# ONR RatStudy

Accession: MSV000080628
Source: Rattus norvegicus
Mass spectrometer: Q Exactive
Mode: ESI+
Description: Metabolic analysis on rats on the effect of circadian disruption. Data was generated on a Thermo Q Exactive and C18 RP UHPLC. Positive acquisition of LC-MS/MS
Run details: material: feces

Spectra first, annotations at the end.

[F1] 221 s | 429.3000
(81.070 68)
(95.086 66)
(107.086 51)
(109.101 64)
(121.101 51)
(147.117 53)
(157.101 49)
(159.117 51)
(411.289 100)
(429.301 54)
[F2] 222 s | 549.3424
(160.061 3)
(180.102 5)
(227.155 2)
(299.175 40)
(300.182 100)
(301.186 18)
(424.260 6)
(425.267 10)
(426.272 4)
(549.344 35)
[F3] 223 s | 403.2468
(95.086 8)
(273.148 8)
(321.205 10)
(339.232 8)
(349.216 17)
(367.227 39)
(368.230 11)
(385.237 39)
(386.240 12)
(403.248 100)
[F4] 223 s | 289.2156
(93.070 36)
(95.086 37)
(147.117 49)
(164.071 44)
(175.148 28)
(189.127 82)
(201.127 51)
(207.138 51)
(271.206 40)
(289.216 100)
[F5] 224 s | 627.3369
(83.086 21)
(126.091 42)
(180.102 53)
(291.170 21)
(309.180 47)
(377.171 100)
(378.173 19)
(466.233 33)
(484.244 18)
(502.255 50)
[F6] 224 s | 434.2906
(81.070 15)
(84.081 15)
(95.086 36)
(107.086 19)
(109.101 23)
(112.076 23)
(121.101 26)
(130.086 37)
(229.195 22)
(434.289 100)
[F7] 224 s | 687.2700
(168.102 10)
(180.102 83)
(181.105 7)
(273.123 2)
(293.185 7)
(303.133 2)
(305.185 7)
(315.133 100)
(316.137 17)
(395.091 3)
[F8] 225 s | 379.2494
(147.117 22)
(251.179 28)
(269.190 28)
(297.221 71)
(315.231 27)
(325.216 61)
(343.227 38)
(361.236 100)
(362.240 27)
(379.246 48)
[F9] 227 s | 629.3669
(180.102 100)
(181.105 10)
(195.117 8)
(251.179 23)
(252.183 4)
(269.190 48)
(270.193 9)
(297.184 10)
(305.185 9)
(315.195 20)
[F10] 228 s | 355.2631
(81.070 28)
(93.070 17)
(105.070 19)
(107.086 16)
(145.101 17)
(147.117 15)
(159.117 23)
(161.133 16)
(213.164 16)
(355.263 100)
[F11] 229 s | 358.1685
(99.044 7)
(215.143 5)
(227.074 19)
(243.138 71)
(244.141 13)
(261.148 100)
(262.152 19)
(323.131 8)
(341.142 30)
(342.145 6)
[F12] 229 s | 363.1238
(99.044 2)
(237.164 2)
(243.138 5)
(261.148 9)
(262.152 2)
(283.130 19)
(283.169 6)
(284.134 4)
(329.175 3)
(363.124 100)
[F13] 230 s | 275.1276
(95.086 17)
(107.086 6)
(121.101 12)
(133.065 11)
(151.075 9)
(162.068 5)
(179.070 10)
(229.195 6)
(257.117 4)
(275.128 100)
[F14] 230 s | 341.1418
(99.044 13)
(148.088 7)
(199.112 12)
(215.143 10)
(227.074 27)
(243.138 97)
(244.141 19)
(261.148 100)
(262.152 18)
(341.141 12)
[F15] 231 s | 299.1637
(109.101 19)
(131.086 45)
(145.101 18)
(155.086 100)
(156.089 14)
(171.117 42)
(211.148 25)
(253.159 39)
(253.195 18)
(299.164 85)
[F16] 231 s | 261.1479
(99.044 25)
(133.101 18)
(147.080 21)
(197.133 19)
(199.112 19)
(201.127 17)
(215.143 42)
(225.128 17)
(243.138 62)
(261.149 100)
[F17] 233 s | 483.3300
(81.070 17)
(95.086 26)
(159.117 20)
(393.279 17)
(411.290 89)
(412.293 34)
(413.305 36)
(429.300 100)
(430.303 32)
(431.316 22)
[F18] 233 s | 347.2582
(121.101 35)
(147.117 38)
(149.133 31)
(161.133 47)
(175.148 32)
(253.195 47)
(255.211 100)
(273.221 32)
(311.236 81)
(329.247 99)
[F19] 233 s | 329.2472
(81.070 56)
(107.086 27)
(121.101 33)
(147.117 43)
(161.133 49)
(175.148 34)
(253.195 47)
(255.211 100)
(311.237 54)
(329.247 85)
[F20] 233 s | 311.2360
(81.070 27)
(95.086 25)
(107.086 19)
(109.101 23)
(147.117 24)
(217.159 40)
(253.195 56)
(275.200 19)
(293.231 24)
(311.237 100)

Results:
F1 (429.3000): Assigned ions: 411.289 C27H39O3+, 147.117 C11H15+, 109.101 C8H13+, 107.086 C8H11+, 95.086 C7H11+, 81.070 C6H9+. Level 3: related to the [M+H-H2O]+ ion of Gitoxigenin, CC12CCC(O)CC1CCC1C2CCC2(C)C(C3=CC(=O)OC3)C(O)CC12O, with +C4H8 (+56.0626 Da). 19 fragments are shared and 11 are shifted. Ion formula C27H41O4+. Treat the relationship as a lead only.
F2 (549.3424): No confident match or formula.
F3 (403.2468): Ion formula C24H35O5+; adduct and structure open.
F4 (289.2156): Precursor ion composition C19H29O2+; no structure assigned.
F5 (627.3369): C33H47N4O8+; most likely C33H46N4O8 as [M+H]+. No structure assigned.
F6 (434.2906): Peaks explained: 229.195 C17H25+, 130.086 C6H12NO2+, 112.076 C6H10NO+, 109.101 C8H13+, 107.086 C8H11+, 95.086 C7H11+. Ion formula C25H40NO5+; adduct and structure open.
F7 (687.2700): No annotation.
F8 (379.2494): C22H35O5+; most likely C22H34O5 as [M+H]+. No structure assigned. Likely class: Steroids and steroid derivatives.
F9 (629.3669): No annotation.
F10 (355.2631): Fragment formulas: 159.117 C12H15+, 145.101 C11H13+, 107.086 C8H11+, 105.070 C8H9+, 93.070 C7H9+, 81.070 C6H9+. Ion formula C24H35O2+; adduct and structure open. Likely class: Steroids and steroid derivatives.
F11 (358.1685): C17H28NO5S+; most likely C17H24O5S as [M+NH4]+. No structure assigned.
F12 (363.1238): C17H24NaO5S+; most likely C17H24O5S as [M+Na]+. No structure assigned. This ion alone may not settle the call.
F13 (275.1276): Ion formula C16H19O4+; adduct and structure open.
F14 (341.1418): Ion formula C17H25O5S+; adduct and structure open. This ion alone may not settle the call.
F15 (299.1637): Ion formula C19H23O3+; adduct and structure open.
Structure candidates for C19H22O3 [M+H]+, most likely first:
- 7% CC(=O)c1ccc2c(c1)C1C(=O)OCC3(C)CCCC2(C)C13
- 4% CC(C)c1ccc2c(c1)C(=O)CC1C3(C)CCCC21OC3=O
- 89% not listed
F16 (261.1479): Ion formula C16H21O3+; adduct and structure open.
F17 (483.3300): C27H47O7+; most likely C27H46O7 as [M+H]+. No structure assigned. Likely class: Steroids and steroid derivatives.
F18 (347.2582): Ion formula C22H35O3+; adduct and structure open. Likely class: Steroids and steroid derivatives.
Structure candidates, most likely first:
- 13% CC1C(=O)OC2CC3C4CCC5CC(O)CCC5(C)C4CCC3(C)C21 as [M+H]+
- 6% Dinordeoxycholic acid, CC(C(=O)O)C1CCC2C3CCC4CC(O)CCC4(C)C3CC(O)C12C as [M+H-H2O]+
- 4% Bis-nor-chenodeoxycholic-acid, CC(C(=O)O)C1CCC2C3C(O)CC4CC(O)CCC4(C)C3CCC12C as [M+H-H2O]+
- 77% not listed
F19 (329.2472): Ion formula C22H33O2+; adduct and structure open. Likely class: Steroids and steroid derivatives.
F20 (311.2360): Ion formula C22H31O+; adduct and structure open.
Structure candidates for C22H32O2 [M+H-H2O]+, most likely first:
- 29% CC(C=O)C1CCC2C3=CC=C4CC(O)CCC4(C)C3CCC21C
- 3% CC#CC1(O)CCC2C3CCC4CC(=O)CCC4(C)C3CCC21C
- 68% not listed
